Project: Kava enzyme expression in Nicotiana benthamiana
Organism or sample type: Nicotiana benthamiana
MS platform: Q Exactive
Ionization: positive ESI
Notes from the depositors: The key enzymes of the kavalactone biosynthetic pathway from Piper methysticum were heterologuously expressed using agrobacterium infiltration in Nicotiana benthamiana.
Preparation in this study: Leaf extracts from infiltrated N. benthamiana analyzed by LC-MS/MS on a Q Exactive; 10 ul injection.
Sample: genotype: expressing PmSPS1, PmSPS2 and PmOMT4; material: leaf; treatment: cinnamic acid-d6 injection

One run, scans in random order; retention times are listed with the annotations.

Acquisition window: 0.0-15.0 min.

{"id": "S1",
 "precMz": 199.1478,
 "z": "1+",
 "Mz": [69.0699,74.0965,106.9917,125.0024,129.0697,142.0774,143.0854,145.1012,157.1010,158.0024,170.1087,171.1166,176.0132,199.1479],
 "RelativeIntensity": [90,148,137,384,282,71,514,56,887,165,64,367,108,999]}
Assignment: Ion formula C15H19+; adduct and structure open. (p = 0.95). It comes off at 4.21 min.
Assigned peaks: 199.1479: C15H19+ (precursor) | 171.1166: C13H15+ (loss of C2H4) | 157.1010: C12H13+ (loss of C3H6) | 145.1012: C11H13+ (loss of C4H6) | 143.0854: C11H11+ (loss of C4H8) | 129.0697: C10H9+ (loss of C5H10) | 69.0699: C5H9+

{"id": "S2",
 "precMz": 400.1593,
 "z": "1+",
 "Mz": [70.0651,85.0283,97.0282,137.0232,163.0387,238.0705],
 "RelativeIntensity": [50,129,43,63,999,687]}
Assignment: Ion formula probably C18H26NO9+. (p = 0.79). It comes off at 3.82 min.
Assigned peaks: 238.0705: C11H12NO5+ | 163.0387: C9H7O3+ | 137.0232: C7H5O3+ | 97.0282: C5H5O2+ | 85.0283: C4H5O2+

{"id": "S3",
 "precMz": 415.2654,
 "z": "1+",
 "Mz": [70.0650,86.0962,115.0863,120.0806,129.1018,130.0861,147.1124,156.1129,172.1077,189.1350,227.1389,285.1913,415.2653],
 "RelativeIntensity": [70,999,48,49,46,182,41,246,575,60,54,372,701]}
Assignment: Likely formula C18H34N6O5 ([M+H]+, ion C18H35N6O5+). Likely class: Polypeptides. (p = 0.97). It comes off at 4.01 min.
Assigned peaks: 415.2653: C18H35N6O5+ (precursor) | 285.1913: C13H25N4O3+ | 227.1389: C11H19N2O3+ | 189.1350: C7H17N4O2+ | 172.1077: C7H14N3O2+ | 156.1129: C7H14N3O+ | 147.1124: C6H15N2O2+ | 130.0861: C6H12NO2+ | 129.1018: C6H13N2O+ | 120.0806: C8H10N+ | 115.0863: C5H11N2O+ | 86.0962: C5H12N+ | 70.0650: C4H8N+

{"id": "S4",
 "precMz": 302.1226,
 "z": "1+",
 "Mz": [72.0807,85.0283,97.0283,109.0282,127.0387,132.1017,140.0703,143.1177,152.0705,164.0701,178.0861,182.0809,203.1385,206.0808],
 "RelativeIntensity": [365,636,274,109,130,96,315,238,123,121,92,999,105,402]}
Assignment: Likely formula C13H19NO7 ([M+H]+, ion C13H20NO7+). (p = 0.90). It comes off at 3.92 min.
Chance of each structure for C13H19NO7 [M+H]+: 0.26 CCC1=C(C)C(=O)N(C2OC(CO)C(O)C(O)C2O)C1=O | 0.74 something else
Assigned peaks: 206.0808: C11H12NO3+ (loss of C2H8O4) | 182.0809: C9H12NO3+ | 178.0861: C10H12NO2+ | 164.0701: C9H10NO2+ | 152.0705: C8H10NO2+ | 140.0703: C7H10NO2+ | 132.1017: C6H14NO2+ | 127.0387: C6H7O3+ | 109.0282: C6H5O2+ | 97.0283: C5H5O2+ | 85.0283: C4H5O2+ | 72.0807: C4H10N+

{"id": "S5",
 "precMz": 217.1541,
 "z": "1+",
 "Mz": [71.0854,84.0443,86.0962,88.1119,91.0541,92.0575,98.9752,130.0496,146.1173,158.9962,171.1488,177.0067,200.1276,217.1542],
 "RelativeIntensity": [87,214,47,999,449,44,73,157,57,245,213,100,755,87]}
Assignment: Likely formula C10H20N2O3 ([M+H]+, ion C10H21N2O3+). (p = 1.00). It comes off at 3.93 min.
Chance of each structure for C10H20N2O3 [M+H]+: 0.16 2-amino-5-oxo-5-(pentylamino)pentanoic acid, CCCCCNC(=O)CCC(N)C(=O)O | 0.04 CC(C)CCNC(=O)CCC(N)C(=O)O (in silico) | 0.03 2-amino-5-(2-methylbutylamino)-5-oxopentanoic acid, CCC(C)CNC(=O)CCC(N)C(=O)O (in silico) | 0.77 something else
Assigned peaks: 217.1542: C10H21N2O3+ (precursor) | 200.1276: C10H18NO3+ (loss of NH3) | 171.1488: C9H19N2O+ (loss of CH2O2) | 146.1173: C7H16NO2+ (loss of C3H5NO) | 130.0496: C5H8NO3+ (loss of C5H13N) | 91.0541: C7H7+ | 88.1119: C5H14N+ | 86.0962: C5H12N+ | 84.0443: C4H6NO+ | 71.0854: C5H11+

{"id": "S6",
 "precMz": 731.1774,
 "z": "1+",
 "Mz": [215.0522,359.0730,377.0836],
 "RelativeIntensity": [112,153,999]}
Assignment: Ion formula C32H36NaO18+; adduct and structure open. Likely class: Organooxygen compounds. (p = 0.98). It comes off at 4.16 min.
Assigned peaks: 377.0836: C16H18NaO9+ | 359.0730: C16H16NaO8+ | 215.0522: C7H12NaO6+

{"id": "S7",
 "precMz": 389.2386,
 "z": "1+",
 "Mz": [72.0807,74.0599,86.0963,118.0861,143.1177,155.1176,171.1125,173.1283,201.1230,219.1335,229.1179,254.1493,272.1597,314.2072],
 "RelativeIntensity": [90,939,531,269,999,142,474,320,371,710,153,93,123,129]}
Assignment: Likely formula C17H32N4O6 ([M+H]+, ion C17H33N4O6+). (p = 1.00). It comes off at 4.12 min.
Assigned peaks: 314.2072: C15H28N3O4+ (loss of C2H5NO2) | 272.1597: C12H22N3O4+ | 254.1493: C12H20N3O3+ | 229.1179: C10H17N2O4+ | 219.1335: C9H19N2O4+ | 201.1230: C9H17N2O3+ | 173.1283: C8H17N2O2+ | 171.1125: C8H15N2O2+ | 155.1176: C8H15N2O+ | 143.1177: C7H15N2O+ | 118.0861: C5H12NO2+ | 86.0963: C5H12N+ | 74.0599: C3H8NO+ | 72.0807: C4H10N+

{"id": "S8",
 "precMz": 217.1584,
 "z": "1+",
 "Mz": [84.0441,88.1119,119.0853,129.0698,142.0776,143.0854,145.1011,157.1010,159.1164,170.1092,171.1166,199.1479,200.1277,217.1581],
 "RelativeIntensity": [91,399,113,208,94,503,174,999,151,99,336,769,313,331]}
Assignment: Ion formula C15H21O+; adduct and structure open. (p = 1.00). It comes off at 4.20 min.
Assigned peaks: 217.1581: C15H21O+ (precursor) | 199.1479: C15H19+ (loss of H2O) | 171.1166: C13H15+ (loss of C2H6O) | 159.1164: C12H15+ (loss of C3H6O) | 157.1010: C12H13+ (loss of C3H8O) | 145.1011: C11H13+ (loss of C4H8O) | 143.0854: C11H11+ (loss of C4H10O) | 129.0698: C10H9+ (loss of C5H12O) | 119.0853: C9H11+ (loss of C6H10O)

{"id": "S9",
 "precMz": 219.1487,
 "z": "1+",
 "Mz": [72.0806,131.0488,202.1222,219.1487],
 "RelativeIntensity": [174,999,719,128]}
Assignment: Ion formula C13H19N2O+; adduct and structure open. Possibly formed in the source. (p = 1.00). It comes off at 4.43 min.
Assigned peaks: 219.1487: C13H19N2O+ (precursor) | 202.1222: C13H16NO+ (loss of NH3) | 131.0488: C9H7O+ (loss of C4H12N2) | 72.0806: C4H10N+

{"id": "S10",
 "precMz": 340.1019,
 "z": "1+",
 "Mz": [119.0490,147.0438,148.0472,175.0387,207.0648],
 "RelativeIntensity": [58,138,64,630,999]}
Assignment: Ion formula C15H18NO8+; adduct and structure open. (p = 1.00). It comes off at 4.38 min.
Assigned peaks: 207.0648: C11H11O4+ | 175.0387: C10H7O3+ | 147.0438: C9H7O2+ | 119.0490: C8H7O+

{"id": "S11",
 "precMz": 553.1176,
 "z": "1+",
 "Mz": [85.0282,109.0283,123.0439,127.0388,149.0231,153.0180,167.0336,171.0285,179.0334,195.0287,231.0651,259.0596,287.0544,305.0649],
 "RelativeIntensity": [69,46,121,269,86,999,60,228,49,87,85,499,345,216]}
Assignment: Likely formula C24H24O15 ([M+H]+, ion C24H25O15+). (p = 0.97). It comes off at 4.36 min.
Assigned peaks: 305.0649: C15H13O7+ | 287.0544: C15H11O6+ | 259.0596: C14H11O5+ | 231.0651: C13H11O4+ | 195.0287: C9H7O5+ | 179.0334: C9H7O4+ | 171.0285: C7H7O5+ | 167.0336: C8H7O4+ | 153.0180: C7H5O4+ | 149.0231: C8H5O3+ | 127.0388: C6H7O3+ | 123.0439: C7H7O2+ | 109.0283: C6H5O2+ | 85.0282: C4H5O2+

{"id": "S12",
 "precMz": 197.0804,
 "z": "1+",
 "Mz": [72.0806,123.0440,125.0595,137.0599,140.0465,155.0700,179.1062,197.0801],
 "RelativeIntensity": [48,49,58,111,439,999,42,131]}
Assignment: Ion formula C10H13O4+; adduct and structure open. (p = 1.00). It comes off at 4.05 min.
Assigned peaks: 197.0801: C10H13O4+ (precursor) | 155.0700: C8H11O3+ (loss of C2H2O) | 140.0465: C7H8O3+• | 137.0599: C8H9O2+ (loss of C2H4O2) | 125.0595: C7H9O2+ (loss of C3H4O2) | 123.0440: C7H7O2+ (loss of C3H6O2)

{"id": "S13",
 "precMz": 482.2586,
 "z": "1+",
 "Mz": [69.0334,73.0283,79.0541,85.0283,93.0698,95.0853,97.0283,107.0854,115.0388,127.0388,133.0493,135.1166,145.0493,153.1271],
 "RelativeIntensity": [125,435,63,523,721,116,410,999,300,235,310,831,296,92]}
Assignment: Level 3: related to the [M+NH4]+ ion of [(1S,5R)-6,6-Dimethylbicyclo[3.1.1]hept-2-en-2-yl]methyl 6-O-alpha-L-arabinopyranosyl-beta-D-glucopyranoside, CC1(C)C2CC=C(COC3OC(COC4OCC(O)C(O)C4O)C(O)C(O)C3O)C1C2, with +H2O (+18.0106 Da). That gives C21H40NO11+. The scaffold is a hypothesis. It comes off at 4.47 min.
Assigned peaks: 153.1271: C10H17O+ | 145.0493: C6H9O4+ | 135.1166: C10H15+ | 133.0493: C5H9O4+ | 127.0388: C6H7O3+ | 115.0388: C5H7O3+ | 107.0854: C8H11+ | 97.0283: C5H5O2+ | 93.0698: C7H9+ | 85.0283: C4H5O2+ | 79.0541: C6H7+ | 73.0283: C3H5O2+ | 69.0334: C4H5O+

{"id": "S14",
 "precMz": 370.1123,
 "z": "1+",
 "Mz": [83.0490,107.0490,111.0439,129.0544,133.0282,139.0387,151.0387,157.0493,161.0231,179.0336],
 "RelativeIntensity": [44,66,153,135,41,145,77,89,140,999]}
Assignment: Ion formula C16H20NO9+; adduct and structure open. (p = 1.00). It comes off at 4.17 min.
Assigned peaks: 179.0336: C9H7O4+ | 161.0231: C9H5O3+ | 157.0493: C7H9O4+ | 151.0387: C8H7O3+ | 139.0387: C7H7O3+ | 133.0282: C8H5O2+ | 129.0544: C6H9O3+ | 111.0439: C6H7O2+ | 107.0490: C7H7O+ | 83.0490: C5H7O+

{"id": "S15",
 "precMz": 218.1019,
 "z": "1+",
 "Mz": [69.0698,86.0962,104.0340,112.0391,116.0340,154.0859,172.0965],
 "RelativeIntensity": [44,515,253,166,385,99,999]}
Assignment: Likely formula C9H15NO5 ([M+H]+, ion C9H16NO5+). (p = 1.00). It comes off at 4.40 min.
Chance of each structure for C9H15NO5 [M+H]+: 0.20 2-[(2-carboxyacetyl)amino]-4-methylpentanoic acid, CC(C)CC(NC(=O)CC(=O)O)C(=O)O (in silico) | 0.80 something else
Assigned peaks: 172.0965: C8H14NO3+ (loss of CH2O2) | 154.0859: C8H12NO2+ (loss of CH2O2 + H2O) | 116.0340: C4H6NO3+ | 112.0391: C5H6NO2+ | 104.0340: C3H6NO3+ | 86.0962: C5H12N+ | 69.0698: C5H9+

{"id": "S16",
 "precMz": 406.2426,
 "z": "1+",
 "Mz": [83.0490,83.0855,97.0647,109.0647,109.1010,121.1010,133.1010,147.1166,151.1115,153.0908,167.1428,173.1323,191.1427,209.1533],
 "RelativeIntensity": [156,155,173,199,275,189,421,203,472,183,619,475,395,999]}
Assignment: Likely formula C19H32O8 ([M+NH4]+, ion C19H36NO8+). (p = 0.99). It comes off at 4.11 min.
Assigned peaks: 209.1533: C13H21O2+ | 191.1427: C13H19O+ | 173.1323: C13H17+ | 167.1428: C11H19O+ | 153.0908: C9H13O2+ | 151.1115: C10H15O+ | 147.1166: C11H15+ | 133.1010: C10H13+ | 121.1010: C9H13+ | 109.1010: C8H13+ | 109.0647: C7H9O+ | 97.0647: C6H9O+ | 83.0855: C6H11+ | 83.0490: C5H7O+

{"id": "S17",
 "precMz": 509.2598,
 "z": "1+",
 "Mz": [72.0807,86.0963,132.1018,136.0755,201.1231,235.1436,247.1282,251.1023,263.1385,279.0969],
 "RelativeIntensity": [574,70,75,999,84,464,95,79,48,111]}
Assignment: Likely formula C24H36N4O8 ([M+H]+, ion C24H37N4O8+). Likely class: Polypeptides. (p = 1.00). It comes off at 4.51 min.
Chance of each structure for C24H36N4O8 [M+H]+: 0.13 CC(C)CC(NC(=O)C(CC(=O)O)NC(=O)C(Cc1ccc(O)cc1)NC(=O)C(N)C(C)C)C(=O)O (in silico) | 0.03 CCC(C)C(NC(=O)C(CC(=O)O)NC(=O)C(Cc1ccc(O)cc1)NC(=O)C(N)C(C)C)C(=O)O (in silico) | 0.84 something else
Assigned peaks: 279.0969: C13H15N2O5+ | 263.1385: C14H19N2O3+ | 251.1023: C12H15N2O4+ | 247.1282: C10H19N2O5+ | 235.1436: C13H19N2O2+ | 201.1231: C9H17N2O3+ | 136.0755: C8H10NO+ | 132.1018: C6H14NO2+ | 86.0963: C5H12N+ | 72.0807: C4H10N+

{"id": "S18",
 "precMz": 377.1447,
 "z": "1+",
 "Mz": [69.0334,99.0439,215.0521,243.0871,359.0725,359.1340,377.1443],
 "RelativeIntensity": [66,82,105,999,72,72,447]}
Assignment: [M+H]+ of Riboflavin (C17H20N4O6); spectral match. Cc1cc2nc3c(=O)[nH]c(=O)nc-3n(CC(O)C(O)C(O)CO)c2cc1C A positional isomer or stereoisomer could give the same spectrum. It comes off at 4.14 min.
Assigned peaks: 377.1443: C17H21N4O6+ (precursor) | 359.1340: C17H19N4O5+ (loss of H2O) | 243.0871: C12H11N4O2+ from *n1c2nc(=O)[nH]c(=O)c-2nc2cc(C)c(C)cc21 | 99.0439: C5H7O2+ | 69.0334: C4H5O+

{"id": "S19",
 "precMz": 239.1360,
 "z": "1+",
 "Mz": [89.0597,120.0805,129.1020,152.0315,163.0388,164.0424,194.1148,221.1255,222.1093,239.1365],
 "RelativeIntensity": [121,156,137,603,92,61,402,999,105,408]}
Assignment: Likely formula C10H20N2O3 ([M+Na]+, ion C10H20N2NaO3+). (p = 0.98). It comes off at 3.75 min.
Chance of each structure for C10H20N2O3 [M+Na]+: 0.05 5-amino-5-oxo-2-(pentylamino)pentanoic acid, CCCCCNC(CCC(N)=O)C(=O)O | 0.03 5-amino-2-(3-methylbutylamino)-5-oxopentanoic acid, CC(C)CCNC(CCC(N)=O)C(=O)O | 0.03 5-amino-5-oxo-2-(pentan-2-ylamino)pentanoic acid, CCCC(C)NC(CCC(N)=O)C(=O)O | 0.89 something else
Assigned peaks: 239.1365: C10H20N2NaO3+ (precursor) | 222.1093: C10H17NNaO3+ (loss of NH3) | 221.1255: C10H18N2NaO2+ (loss of H2O) | 194.1148: C9H17NNaO2+ (loss of CH3NO) | 152.0315: C5H7NNaO3+ (loss of C5H13N) | 129.1020: C6H13N2O+ | 120.0805: C8H10N+ | 89.0597: C4H9O2+

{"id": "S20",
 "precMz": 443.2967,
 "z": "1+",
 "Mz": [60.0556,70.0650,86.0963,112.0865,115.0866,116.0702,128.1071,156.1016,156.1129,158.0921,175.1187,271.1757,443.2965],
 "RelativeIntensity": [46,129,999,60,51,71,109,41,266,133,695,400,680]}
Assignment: Likely formula C20H38N6O5 ([M+H]+, ion C20H39N6O5+). (p = 0.98). It comes off at 4.41 min.
Chance of each structure for C20H38N6O5 [M+H]+: 0.30 Leupeptin acid, CC(=O)NC(CC(C)C)C(=O)NC(CC(C)C)C(=O)NC(CCCN=C(N)N)C(=O)O | 0.70 something else
Assigned peaks: 443.2965: C20H39N6O5+ (precursor) | 271.1757: C12H23N4O3+ | 175.1187: C6H15N4O2+ | 158.0921: C6H12N3O2+ | 156.1129: C7H14N3O+ | 156.1016: C8H14NO2+ | 128.1071: C7H14NO+ | 116.0702: C5H10NO2+ | 115.0866: C5H11N2O+ | 112.0865: C5H10N3+ | 86.0963: C5H12N+ | 70.0650: C4H8N+

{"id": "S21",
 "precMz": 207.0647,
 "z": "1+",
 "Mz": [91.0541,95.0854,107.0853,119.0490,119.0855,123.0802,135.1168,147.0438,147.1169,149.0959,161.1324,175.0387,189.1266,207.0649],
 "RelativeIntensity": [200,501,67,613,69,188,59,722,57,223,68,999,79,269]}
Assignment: Ion formula C11H11O4+; adduct and structure open. Likely class: Cinnamic acids and derivatives. (p = 1.00). It comes off at 4.18 min.
Assigned peaks: 207.0649: C11H11O4+ (precursor) | 175.0387: C10H7O3+ (loss of CH4O) | 147.0438: C9H7O2+ (loss of C2H4O2) | 123.0802: C8H11O+ (loss of C3O3) | 119.0855: C9H11+ (loss of C2O4) | 119.0490: C8H7O+ (loss of C3H4O3) | 107.0853: C8H11+ (loss of C3O4) | 91.0541: C7H7+

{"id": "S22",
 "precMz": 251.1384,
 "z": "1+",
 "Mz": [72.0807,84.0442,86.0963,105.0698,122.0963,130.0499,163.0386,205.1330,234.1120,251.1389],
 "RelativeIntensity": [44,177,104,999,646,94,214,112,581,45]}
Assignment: Likely formula C13H18N2O3 ([M+H]+, ion C13H19N2O3+). Likely class: Carboxylic acids and derivatives. (p = 0.98). It comes off at 4.09 min.
Chance of each structure for C13H18N2O3 [M+H]+: 0.23 2-amino-5-oxo-5-(2-phenylethylamino)pentanoic acid, NC(CCC(=O)NCCc1ccccc1)C(=O)O (in silico) | 0.77 something else
Assigned peaks: 251.1389: C13H19N2O3+ (precursor) | 234.1120: C13H16NO3+ (loss of NH3) | 205.1330: C12H17N2O+ (loss of CH2O2) | 163.0386: C9H7O3+ (loss of C4H12N2) | 130.0499: C5H8NO3+ | 122.0963: C8H12N+ | 105.0698: C8H9+ | 86.0963: C5H12N+ | 84.0442: C4H6NO+ | 72.0807: C4H10N+

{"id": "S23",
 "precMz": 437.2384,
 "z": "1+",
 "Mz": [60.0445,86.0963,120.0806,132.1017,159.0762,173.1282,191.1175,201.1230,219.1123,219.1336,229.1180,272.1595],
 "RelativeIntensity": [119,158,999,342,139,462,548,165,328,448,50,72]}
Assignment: Likely formula C21H32N4O6 ([M+H]+, ion C21H33N4O6+). (p = 1.00). It comes off at 4.43 min.
Assigned peaks: 272.1595: C12H22N3O4+ | 229.1180: C10H17N2O4+ | 219.1336: C9H19N2O4+ | 219.1123: C12H15N2O2+ | 201.1230: C9H17N2O3+ | 191.1175: C11H15N2O+ | 173.1282: C8H17N2O2+ | 159.0762: C6H11N2O3+ | 132.1017: C6H14NO2+ | 120.0806: C8H10N+ | 86.0963: C5H12N+ | 60.0445: C2H6NO+

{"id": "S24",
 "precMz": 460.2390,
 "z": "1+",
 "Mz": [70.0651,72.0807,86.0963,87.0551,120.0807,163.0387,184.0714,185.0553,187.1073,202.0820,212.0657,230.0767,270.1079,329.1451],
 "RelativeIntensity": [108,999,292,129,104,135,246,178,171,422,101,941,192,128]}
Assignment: Likely formula C19H33N5O8 ([M+H]+, ion C19H34N5O8+). (p = 1.00). It comes off at 3.92 min.
Chance of each structure for C19H33N5O8 [M+H]+: 0.09 CC(C)CC(NC(=O)C(NC(=O)C(CC(=O)O)NC(=O)C(N)CC(N)=O)C(C)C)C(=O)O (in silico) | 0.03 CCC(C)C(NC(=O)C(NC(=O)C(CC(=O)O)NC(=O)C(N)CC(N)=O)C(C)C)C(=O)O (in silico) | 0.88 something else
Assigned peaks: 329.1451: C13H21N4O6+ | 270.1079: C11H16N3O5+ | 230.0767: C8H12N3O5+ | 212.0657: C8H10N3O4+ | 202.0820: C7H12N3O4+ | 187.1073: C8H15N2O3+ | 185.0553: C7H9N2O4+ | 184.0714: C7H10N3O3+ | 163.0387: C9H7O3+ | 120.0807: C8H10N+ | 87.0551: C3H7N2O+ | 86.0963: C5H12N+ | 72.0807: C4H10N+ | 70.0651: C4H8N+

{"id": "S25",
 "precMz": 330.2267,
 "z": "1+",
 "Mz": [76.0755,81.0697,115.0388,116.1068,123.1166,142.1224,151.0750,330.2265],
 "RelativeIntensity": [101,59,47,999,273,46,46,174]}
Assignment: Likely formula C17H31NO5 ([M+H]+, ion C17H32NO5+). Likely class: Fatty Acyls. (p = 0.97). It comes off at 4.36 min.
Chance of each structure for C17H31NO5 [M+H]+: 0.09 COCCN1C(C)(C)CC(OC(=O)CCCC(=O)O)CC1(C)C (in silico) | 0.06 COCCN1C(C)(C)CC(OC(=O)CCC(=O)OC)CC1(C)C (in silico) | 0.85 something else
Assigned peaks: 330.2265: C17H32NO5+ (precursor) | 151.0750: C9H11O2+ | 142.1224: C8H16NO+ | 123.1166: C9H15+ | 116.1068: C6H14NO+ | 115.0388: C5H7O3+ | 81.0697: C6H9+ | 76.0755: C3H10NO+

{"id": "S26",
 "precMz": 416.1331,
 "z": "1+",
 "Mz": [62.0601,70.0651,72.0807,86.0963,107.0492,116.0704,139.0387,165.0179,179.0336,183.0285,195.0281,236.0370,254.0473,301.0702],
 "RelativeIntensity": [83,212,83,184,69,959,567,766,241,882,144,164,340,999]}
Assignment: Likely formula C21H21NO8 ([M+H]+, ion C21H22NO8+). Likely class: Flavonoids. (p = 0.96). It comes off at 4.31 min.
Assigned peaks: 301.0702: C16H13O6+ | 195.0281: C9H7O5+ | 183.0285: C8H7O5+ | 179.0336: C9H7O4+ | 165.0179: C8H5O4+ | 139.0387: C7H7O3+ | 116.0704: C5H10NO2+ | 107.0492: C7H7O+ | 86.0963: C5H12N+ | 72.0807: C4H10N+ | 70.0651: C4H8N+ | 62.0601: C2H8NO+

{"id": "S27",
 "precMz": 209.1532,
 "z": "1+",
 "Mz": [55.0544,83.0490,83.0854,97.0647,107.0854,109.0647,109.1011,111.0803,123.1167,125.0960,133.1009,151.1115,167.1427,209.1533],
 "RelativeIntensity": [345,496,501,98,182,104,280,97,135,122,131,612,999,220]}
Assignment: Ion formula C13H21O2+; adduct and structure open. (p = 1.00). It comes off at 4.10 min.
Assigned peaks: 209.1533: C13H21O2+ (precursor) | 167.1427: C11H19O+ (loss of C2H2O) | 151.1115: C10H15O+ (loss of C3H6O) | 133.1009: C10H13+ (loss of C3H8O2) | 125.0960: C8H13O+ (loss of C5H8O) | 123.1167: C9H15+ (loss of C4H6O2) | 111.0803: C7H11O+ (loss of C6H10O) | 109.1011: C8H13+ | 109.0647: C7H9O+ | 107.0854: C8H11+ | 97.0647: C6H9O+ | 83.0854: C6H11+ | 83.0490: C5H7O+ | 55.0544: C4H7+

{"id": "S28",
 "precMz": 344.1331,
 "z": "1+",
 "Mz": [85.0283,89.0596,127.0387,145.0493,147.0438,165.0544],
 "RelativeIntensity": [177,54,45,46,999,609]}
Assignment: Likely formula C15H18O8 ([M+NH4]+, ion C15H22NO8+). Likely class: Organooxygen compounds. (p = 1.00). It comes off at 3.77 min.
Chance of each structure for C15H18O8 [M+NH4]+: 0.30 O=C(O)C=Cc1ccc(OC2OC(CO)C(O)C(O)C2O)cc1 | 0.08 Coumaroyl Hexoside, O=C(C=Cc1ccc(O)cc1)OC1OC(CO)C(O)C(O)C1O | 0.05 O=C(O)C=Cc1ccccc1OC1OC(CO)C(O)C(O)C1O | 0.57 something else
Assigned peaks: 165.0544: C9H9O3+ | 147.0438: C9H7O2+ | 145.0493: C6H9O4+ | 127.0387: C6H7O3+ | 89.0596: C4H9O2+ | 85.0283: C4H5O2+

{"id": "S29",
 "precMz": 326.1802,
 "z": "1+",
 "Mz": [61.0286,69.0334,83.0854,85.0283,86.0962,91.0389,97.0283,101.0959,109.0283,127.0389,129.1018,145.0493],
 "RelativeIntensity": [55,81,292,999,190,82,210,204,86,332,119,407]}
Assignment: Likely formula C13H24O8 ([M+NH4]+, ion C13H28NO8+). Likely class: Fatty Acyls. (p = 0.95). It comes off at 4.52 min.
Assigned peaks: 145.0493: C6H9O4+ | 127.0389: C6H7O3+ | 109.0283: C6H5O2+ | 101.0959: C6H13O+ | 97.0283: C5H5O2+ | 91.0389: C3H7O3+ | 85.0283: C4H5O2+ | 83.0854: C6H11+ | 69.0334: C4H5O+ | 61.0286: C2H5O2+
